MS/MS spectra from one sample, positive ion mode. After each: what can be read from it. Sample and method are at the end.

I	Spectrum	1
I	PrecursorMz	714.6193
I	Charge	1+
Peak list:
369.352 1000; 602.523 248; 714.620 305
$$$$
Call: CE 22:6, C49H76O2, [M+NH4]+; cholesteryl ester by its class-specific fragments. Retention 623 s.
Peak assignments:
  714.620 = C49H80NO2+ precursor
  369.352 = C27H45+

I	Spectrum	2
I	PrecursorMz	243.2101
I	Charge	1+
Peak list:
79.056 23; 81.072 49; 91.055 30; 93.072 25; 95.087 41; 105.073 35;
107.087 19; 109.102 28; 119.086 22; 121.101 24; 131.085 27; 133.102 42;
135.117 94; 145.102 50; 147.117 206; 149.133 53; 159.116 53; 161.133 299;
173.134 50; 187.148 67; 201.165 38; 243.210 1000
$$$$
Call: Composition C18H27+; not identified further. Retention 628 s.
Peak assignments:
  243.210 = C18H27+ precursor
  201.165 = C15H21+ (C3H6 lost)
  173.134 = C13H17+ (C5H10 lost)
  161.133 = C12H17+ (C6H10 lost)
  149.133 = C11H17+ (C7H10 lost)
  147.117 = C11H15+ (C7H12 lost)
  145.102 = C11H13+ (C7H14 lost)
  135.117 = C10H15+
  133.102 = C10H13+
  131.085 = C10H11+
  121.101 = C9H13+
  119.086 = C9H11+
  109.102 = C8H13+
  95.087 = C7H11+
  91.055 = C7H7+

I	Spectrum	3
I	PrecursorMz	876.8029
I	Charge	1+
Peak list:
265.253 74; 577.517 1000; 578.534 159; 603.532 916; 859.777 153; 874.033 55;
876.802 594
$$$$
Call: Level 3: TG 52:2 | C55H102O6 | [M+NH4]+. Sum composition; the individual chains are not resolved. Retention 630 s.
Peak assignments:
  876.802 = C55H106NO6+ precursor
  859.777 = C55H103O6+ (NH3 lost)
  265.253 = C18H33O+

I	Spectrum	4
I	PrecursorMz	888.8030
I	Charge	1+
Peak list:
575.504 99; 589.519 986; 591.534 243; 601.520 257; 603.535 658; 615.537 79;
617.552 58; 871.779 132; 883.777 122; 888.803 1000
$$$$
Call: Level 3: TG 53:3 | C56H102O6 | [M+NH4]+. Sum composition; the individual chains are not resolved. Retention 627 s.
Peak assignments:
  888.803 = C56H106NO6+ precursor
  871.779 = C56H103O6+ (NH3 lost)
  617.552 = C40H73O4+
  615.537 = C40H71O4+
  603.535 = C39H71O4+
  601.520 = C39H69O4+
  591.534 = C38H71O4+
  589.519 = C38H69O4+
  575.504 = C37H67O4+

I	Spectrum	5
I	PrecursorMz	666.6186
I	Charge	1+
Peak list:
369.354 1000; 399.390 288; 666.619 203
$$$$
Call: cholesteryl ester; CE 18:2; C45H76O2; [M+NH4]+. Retention 646 s.
Peak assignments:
  666.619 = C45H80NO2+ precursor
  369.354 = C27H45+

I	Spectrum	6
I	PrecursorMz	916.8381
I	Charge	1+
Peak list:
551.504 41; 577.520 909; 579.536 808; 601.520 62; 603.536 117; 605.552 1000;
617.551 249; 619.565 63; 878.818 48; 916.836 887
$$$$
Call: [M+NH4]+ of TG 55:3, C58H106O6 (rule-based lipid annotation). Retention 645 s.
Peak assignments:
  916.836 = C58H110NO6+ precursor
  878.818 = C55H108NO6+ (C3H2 lost)
  617.551 = C40H73O4+
  605.552 = C39H73O4+
  603.536 = C39H71O4+
  601.520 = C39H69O4+
  579.536 = C37H71O4+
  577.520 = C37H69O4+
  551.504 = C35H67O4+

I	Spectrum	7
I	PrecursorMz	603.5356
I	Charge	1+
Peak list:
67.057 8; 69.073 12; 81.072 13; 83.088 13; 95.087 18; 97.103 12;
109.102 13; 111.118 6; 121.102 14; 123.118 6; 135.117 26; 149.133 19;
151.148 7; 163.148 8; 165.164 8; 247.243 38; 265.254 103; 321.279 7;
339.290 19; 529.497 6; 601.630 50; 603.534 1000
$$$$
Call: Composition C39H71O4+; not identified further. Likely class: Glycerolipids. Retention 633 s.
Peak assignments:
  603.534 = C39H71O4+ precursor
  529.497 = C36H65O2+ (C3H6O2 lost)
  339.290 = C21H39O3+
  321.279 = C21H37O2+
  265.254 = C18H33O+
  247.243 = C18H31+
  165.164 = C12H21+
  163.148 = C12H19+
  151.148 = C11H19+
  149.133 = C11H17+
  135.117 = C10H15+
  123.118 = C9H15+
  121.102 = C9H13+
  111.118 = C8H15+
  109.102 = C8H13+

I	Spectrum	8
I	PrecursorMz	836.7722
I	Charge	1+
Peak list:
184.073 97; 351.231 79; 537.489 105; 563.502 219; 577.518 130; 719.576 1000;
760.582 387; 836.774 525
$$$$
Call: Level 3: TG 49:1 | C52H98O6 | [M+NH4]+. Retention 626 s.
Peak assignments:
  836.774 = C52H102NO6+ precursor
  577.518 = C37H69O4+
  537.489 = C34H65O4+

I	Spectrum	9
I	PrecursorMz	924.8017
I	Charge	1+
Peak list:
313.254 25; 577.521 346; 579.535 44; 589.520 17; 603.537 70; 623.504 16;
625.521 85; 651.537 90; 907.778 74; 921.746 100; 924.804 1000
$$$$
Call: Level 3: TG 56:6 | C59H102O6 | [M+NH4]+. Retention 627 s.
Peak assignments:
  924.804 = C59H106NO6+ precursor
  907.778 = C59H103O6+ (NH3 lost)
  651.537 = C43H71O4+
  625.521 = C41H69O4+
  623.504 = C41H67O4+
  603.537 = C39H71O4+
  589.520 = C38H69O4+
  579.535 = C37H71O4+
  577.521 = C37H69O4+
  313.254 = C22H33O+

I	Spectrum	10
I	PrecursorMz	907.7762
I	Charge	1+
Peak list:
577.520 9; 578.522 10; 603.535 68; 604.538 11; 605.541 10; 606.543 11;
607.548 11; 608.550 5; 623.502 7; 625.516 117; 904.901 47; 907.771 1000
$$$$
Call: C57H104NaO6+; most likely C57H104O6 as [M+Na]+. No structure assigned. Retention 634 s.
Peak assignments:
  907.771 = C57H104NaO6+ precursor
  625.516 = C39H70NaO4+
  623.502 = C39H68NaO4+

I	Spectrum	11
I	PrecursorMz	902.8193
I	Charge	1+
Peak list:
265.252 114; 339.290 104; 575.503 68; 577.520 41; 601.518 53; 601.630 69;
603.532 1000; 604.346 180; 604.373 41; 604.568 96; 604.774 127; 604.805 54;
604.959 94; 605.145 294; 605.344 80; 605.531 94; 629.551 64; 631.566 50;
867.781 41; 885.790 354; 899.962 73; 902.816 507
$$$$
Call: Lipid: TG 54:3 (C57H104O6, [M+NH4]+). Retention 633 s.
Peak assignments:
  902.816 = C57H108NO6+ precursor
  885.790 = C57H105O6+ (NH3 lost)
  867.781 = C57H103O5+ (H2O + NH3 lost)
  631.566 = C41H75O4+
  629.551 = C41H73O4+
  604.568 = C39H74NO3+
  601.630 = C42H81O+
  601.518 = C39H69O4+
  577.520 = C37H69O4+
  575.503 = C37H67O4+
  339.290 = C21H39O3+
  265.252 = C18H33O+

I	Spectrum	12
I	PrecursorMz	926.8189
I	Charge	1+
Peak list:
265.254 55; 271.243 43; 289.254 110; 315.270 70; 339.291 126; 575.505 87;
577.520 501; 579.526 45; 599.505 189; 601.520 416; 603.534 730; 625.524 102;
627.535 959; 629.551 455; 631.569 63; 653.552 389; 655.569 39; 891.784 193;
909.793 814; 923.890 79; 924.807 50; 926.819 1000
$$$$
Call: [M+NH4]+ of TG 56:5, C59H104O6 (rule-based lipid annotation). Retention 627 s.
Peak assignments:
  926.819 = C59H108NO6+ precursor
  909.793 = C59H105O6+ (NH3 lost)
  891.784 = C59H103O5+ (H2O + NH3 lost)
  655.569 = C43H75O4+
  653.552 = C43H73O4+
  631.569 = C41H75O4+
  629.551 = C41H73O4+
  627.535 = C41H71O4+
  625.524 = C41H69O4+
  603.534 = C39H71O4+
  601.520 = C39H69O4+
  599.505 = C39H67O4+
  577.520 = C37H69O4+
  575.505 = C37H67O4+
  339.291 = C21H39O3+
  315.270 = C22H35O+
  289.254 = C20H33O+
  271.243 = C20H31+
  265.254 = C18H33O+

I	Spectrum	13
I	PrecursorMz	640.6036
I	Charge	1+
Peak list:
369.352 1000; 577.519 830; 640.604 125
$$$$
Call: Fragments are those of a cholesteryl ester. Mass fits CE 16:1, C43H74O2, as [M+NH4]+. Retention 636 s.
Peak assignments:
  640.604 = C43H78NO2+ precursor
  369.352 = C27H45+

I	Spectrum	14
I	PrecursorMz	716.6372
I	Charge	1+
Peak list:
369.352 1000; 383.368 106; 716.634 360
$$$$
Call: [M+NH4]+ of CE 22:5, C49H78O2 (rule-based lipid annotation). Retention 636 s.
Peak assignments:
  716.634 = C49H82NO2+ precursor
  383.368 = C28H47+
  369.352 = C27H45+

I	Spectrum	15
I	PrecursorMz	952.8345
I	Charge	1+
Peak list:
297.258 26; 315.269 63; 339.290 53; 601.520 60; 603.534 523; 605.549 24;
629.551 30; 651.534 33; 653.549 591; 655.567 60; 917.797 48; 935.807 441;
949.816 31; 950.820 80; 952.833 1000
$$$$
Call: triacylglycerol; TG 58:6; C61H106O6; [M+NH4]+. Retention 630 s.
Peak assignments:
  952.833 = C61H110NO6+ precursor
  935.807 = C61H107O6+ (NH3 lost)
  917.797 = C61H105O5+ (H2O + NH3 lost)
  655.567 = C43H75O4+
  653.549 = C43H73O4+
  651.534 = C43H71O4+
  629.551 = C41H73O4+
  605.549 = C39H73O4+
  603.534 = C39H71O4+
  601.520 = C39H69O4+
  339.290 = C21H39O3+
  315.269 = C22H35O+
  297.258 = C22H33+

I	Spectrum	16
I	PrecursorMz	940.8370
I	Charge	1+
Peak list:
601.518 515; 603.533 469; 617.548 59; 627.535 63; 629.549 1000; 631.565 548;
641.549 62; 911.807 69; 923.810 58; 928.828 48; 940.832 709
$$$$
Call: triacylglycerol; TG 57:5; C60H106O6; [M+NH4]+. Retention 637 s.
Peak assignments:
  940.832 = C60H110NO6+ precursor
  923.810 = C60H107O6+ (NH3 lost)
  911.807 = C59H107O6+ (CH3N lost)
  641.549 = C42H73O4+
  631.565 = C41H75O4+
  629.549 = C41H73O4+
  627.535 = C41H71O4+

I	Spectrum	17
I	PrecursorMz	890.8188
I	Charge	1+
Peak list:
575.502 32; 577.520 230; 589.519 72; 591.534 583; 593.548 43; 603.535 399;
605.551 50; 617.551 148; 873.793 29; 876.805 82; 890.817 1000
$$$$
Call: [M+NH4]+ of TG 53:2, C56H104O6 (rule-based lipid annotation). Retention 640 s.
Peak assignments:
  890.817 = C56H108NO6+ precursor
  876.805 = C55H106NO6+ (CH2 lost)
  873.793 = C56H105O6+ (NH3 lost)
  617.551 = C40H73O4+
  605.551 = C39H73O4+
  603.535 = C39H71O4+
  591.534 = C38H71O4+
  589.519 = C38H69O4+
  577.520 = C37H69O4+

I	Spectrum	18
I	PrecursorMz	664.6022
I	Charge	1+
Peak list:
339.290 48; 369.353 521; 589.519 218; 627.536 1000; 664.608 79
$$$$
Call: [M+NH4]+ of CE 18:3, C45H74O2 (rule-based lipid annotation). Retention 629 s.
Peak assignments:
  664.608 = C45H78NO2+ precursor
  369.353 = C27H45+

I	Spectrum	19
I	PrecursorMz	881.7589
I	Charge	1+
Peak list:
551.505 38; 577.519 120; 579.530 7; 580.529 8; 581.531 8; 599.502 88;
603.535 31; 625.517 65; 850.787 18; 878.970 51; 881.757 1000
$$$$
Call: C55H102NaO6+; most likely C55H102O6 as [M+Na]+. No structure assigned. Likely class: Glycerolipids. Retention 632 s.
Peak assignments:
  881.757 = C55H102NaO6+ precursor
  625.517 = C39H70NaO4+
  599.502 = C37H68NaO4+

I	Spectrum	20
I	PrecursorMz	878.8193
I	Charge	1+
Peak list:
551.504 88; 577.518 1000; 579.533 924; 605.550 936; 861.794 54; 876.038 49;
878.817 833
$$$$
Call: Level 3: TG 52:1 | C55H104O6 | [M+NH4]+. Retention 645 s.
Peak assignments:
  878.817 = C55H108NO6+ precursor
  861.794 = C55H105O6+ (NH3 lost)
  605.550 = C39H73O4+
  577.518 = C37H69O4+
  551.504 = C35H67O4+

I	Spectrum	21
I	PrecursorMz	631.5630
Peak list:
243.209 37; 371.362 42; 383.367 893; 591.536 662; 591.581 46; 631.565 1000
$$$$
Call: No annotation. Retention 642 s.

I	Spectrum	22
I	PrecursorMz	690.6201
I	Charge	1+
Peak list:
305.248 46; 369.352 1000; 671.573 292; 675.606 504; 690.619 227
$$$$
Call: [M+NH4]+ of CE 20:4, C47H76O2 (rule-based lipid annotation). The chain is known only by its carbons and double bonds. Retention 640 s.
Peak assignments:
  690.619 = C47H80NO2+ precursor
  369.352 = C27H45+
  305.248 = C20H33O2+

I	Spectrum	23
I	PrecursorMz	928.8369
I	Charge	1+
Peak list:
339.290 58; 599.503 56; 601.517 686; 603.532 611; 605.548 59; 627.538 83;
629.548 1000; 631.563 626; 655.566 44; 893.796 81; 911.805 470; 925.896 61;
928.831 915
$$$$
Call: triacylglycerol; TG 56:4; C59H106O6; [M+NH4]+. Retention 637 s.
Peak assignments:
  928.831 = C59H110NO6+ precursor
  911.805 = C59H107O6+ (NH3 lost)
  893.796 = C59H105O5+ (H2O + NH3 lost)
  655.566 = C43H75O4+
  627.538 = C41H71O4+
  599.503 = C39H67O4+
  339.290 = C21H39O3+

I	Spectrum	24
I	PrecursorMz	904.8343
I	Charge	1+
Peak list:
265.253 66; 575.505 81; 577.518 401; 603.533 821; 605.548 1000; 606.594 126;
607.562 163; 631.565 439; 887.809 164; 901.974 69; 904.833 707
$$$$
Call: Level 3: TG 54:2 | C57H106O6 | [M+NH4]+. Retention 647 s.
Peak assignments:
  904.833 = C57H110NO6+ precursor
  887.809 = C57H107O6+ (NH3 lost)
  631.565 = C41H75O4+
  577.518 = C37H69O4+
  575.505 = C37H67O4+
  265.253 = C18H33O+

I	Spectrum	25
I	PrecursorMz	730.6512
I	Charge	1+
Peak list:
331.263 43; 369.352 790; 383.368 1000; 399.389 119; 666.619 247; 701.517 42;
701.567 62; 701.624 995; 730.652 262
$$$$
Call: Formula only (level 4): ion C50H84NO2+; adduct uncertain. Retention 646 s.
Peak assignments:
  730.652 = C50H84NO2+ precursor
  701.624 = C49H81O2+ (CH3N lost)
  666.619 = C45H80NO2+ (C5H4 lost)
  399.389 = C28H49N+•
  383.368 = C28H47+
  369.352 = C27H45+
  331.263 = C22H35O2+

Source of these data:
Organism: Mus musculus
Time: 10.4 months of age
Method: QTOF positive mode
Material: plasma
Treatment: control diet (maternal)
Title: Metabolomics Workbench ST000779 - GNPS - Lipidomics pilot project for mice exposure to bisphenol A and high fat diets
